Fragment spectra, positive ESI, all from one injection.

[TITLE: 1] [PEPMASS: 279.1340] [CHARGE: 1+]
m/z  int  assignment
70.0660  76  C4H8N+
73.8780  69
86.0607  127
87.0446  338
89.0603  85
91.0549  82  C7H7+
116.0709  739  C5H10NO2+
119.0495  75  C8H7O+
120.0813  77
120.9919  58
136.0758  1000  C8H10NO+
139.0570  63
149.0238  177  C8H5O3+
219.0566  306
236.1497  141
251.1405  70
266.8496  67
279.1339  133  C14H19N2O4+ precursor
Call: Formula C14H18N2O4, ion [M+H]+. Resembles tyrosyl-proline (NC(Cc1ccc(O)cc1)C(=O)N1CCCC1C(=O)O) but not peak for peak; possibly an isomer. (Organic acids and derivatives > Carboxylic acids and derivatives). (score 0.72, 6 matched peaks). Retention 0.7 min.

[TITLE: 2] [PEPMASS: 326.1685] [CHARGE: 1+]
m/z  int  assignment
55.9241  44
74.0971  130  C4H12N+
96.0290  56  CH6NO4+
140.9375  58
160.8261  60
169.0584  63  C5H10N2NaO3+
180.9865  57
195.0742  152  C7H12N2NaO3+
213.0845  629  C7H14N2NaO4+
214.0882  110
246.0190  67
256.7541  59
299.0072  69
326.1687  1000  C13H25N3NaO5+ precursor
Call: Ion C13H25N3NaO5+, likely [M+Na]+ of C13H25N3O5; structure open. (p = 0.92). Retention 1.1 min.

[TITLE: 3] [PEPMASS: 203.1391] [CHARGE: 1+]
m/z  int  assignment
55.0550  104  C4H7+
60.0452  332  C2H6NO+
61.0403  328
71.0862  126  C5H11+
81.0705  227  C6H9+
85.0402  241  C3H5N2O+
87.0559  223  C3H7N2O+
89.0351  164  C2H5N2O2+
93.0702  121  C7H9+
95.0861  105  C7H11+
97.0654  104  C6H9O+
99.0809  149  C6H11O+
100.1125  120  C6H14N+
107.0859  109  C8H11+
109.0651  938  C7H9O+
111.0445  112  C6H7O2+
111.0807  119  C7H11O+
114.1280  414  C7H16N+
123.0806  312  C8H11O+
125.0963  266  C8H13O+
128.1071  148  C7H14NO+
128.9511  279
138.0552  93
138.0913  113  C8H12NO+
141.0909  153  C8H13O2+
142.1227  494  C8H16NO+
143.1067  213  C8H15O2+
143.1260  107
151.0753  135
163.9401  247
167.1178  225  C9H15N2O+
169.0860  809
176.9722  138
179.9908  149
185.1283  113  C9H17N2O2+
203.1389  1000  C9H19N2O3+ precursor
Call: Best ion formula, uncertain: C9H19N2O3+. (p = 0.87). Retention 2.3 min.

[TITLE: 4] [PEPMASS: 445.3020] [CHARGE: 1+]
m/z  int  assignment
50.9306  56
56.0502  60  C3H6N+
70.0658  123  C4H8N+
72.0814  480  C4H10N+
74.0607  391  C3H8NO+
74.0971  122  C4H12N+
86.0970  1000  C5H12N+
87.0448  71  C4H7O2+
87.1003  60
99.0448  76  C5H7O2+
100.0764  78  C5H10NO+
109.0647  69  C7H9O+
110.0717  93  C5H8N3+
132.1021  191  C6H14NO2+
139.1116  82  C9H15O+
160.1319  67
181.0494  209  C9H9O4+
185.1648  722  C10H21N2O+
186.1681  80
187.1444  213  C9H19N2O2+
213.1596  241  C11H21N2O2+
215.1386  163  C10H19N2O3+
233.1496  918  C10H21N2O4+
314.2063  121
325.9180  68
386.1375  79
Call: Ion C21H41N4O6+, likely [M+H]+ of C21H40N4O6; structure open. (p = 0.96). Retention 2.8 min.

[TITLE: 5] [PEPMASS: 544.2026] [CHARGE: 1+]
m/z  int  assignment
70.0658  84
71.0785  42
84.0812  46
95.0931  42
99.0445  48  C5H7O2+
110.0718  57
120.0811  229
129.1024  70
141.1026  57
181.0495  1000  C9H9O4+
185.0808  263  C9H13O4+
325.0923  108  C15H17O8+
343.1020  54  C15H19O9+
348.4006  46
374.2234  57
386.1225  50
425.0103  48
Call: The ion is C24H34NO13+. Class: Tannins. (p = 1.00). Retention 3.1 min.

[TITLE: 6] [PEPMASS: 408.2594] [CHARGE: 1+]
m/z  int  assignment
55.0551  251  C4H7+
67.0549  56  C5H7+
69.0707  71  C5H9+
74.0971  44
79.0550  92  C6H7+
81.0705  78  C6H9+
83.0861  670  C6H11+
84.9194  42
93.0704  95  C7H9+
97.1016  375  C7H13+
107.0860  139  C8H11+
111.0807  369  C7H11O+
123.0804  62  C8H11O+
125.0962  413  C8H13O+
126.0998  54
129.0912  244  C7H13O2+
139.0752  96  C8H11O2+
153.0912  52  C9H13O2+
157.0858  339  C8H13O3+
171.1016  142  C9H15O3+
175.0963  355  C8H15O4+
189.1122  213  C9H17O4+
199.1328  81  C11H19O3+
203.1276  168  C10H19O4+
213.1122  365  C11H17O4+
217.1433  251  C11H21O4+
218.1465  51
227.1276  185
231.1226  426  C11H19O5+
245.1382  387  C12H21O5+
288.0075  58
336.3266  60
355.2097  262
373.1986  59
373.2220  1000  C19H33O7+
374.2248  285
Call: Ion C19H38NO8+, likely [M+NH4]+ of C19H34O8; structure open. (p = 0.98). Retention 3.7 min.

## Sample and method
Source: Homo sapiens
Mass spectrometer: Q Exactive
Study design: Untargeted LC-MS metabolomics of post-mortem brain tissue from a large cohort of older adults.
Material: brain tissue
Study: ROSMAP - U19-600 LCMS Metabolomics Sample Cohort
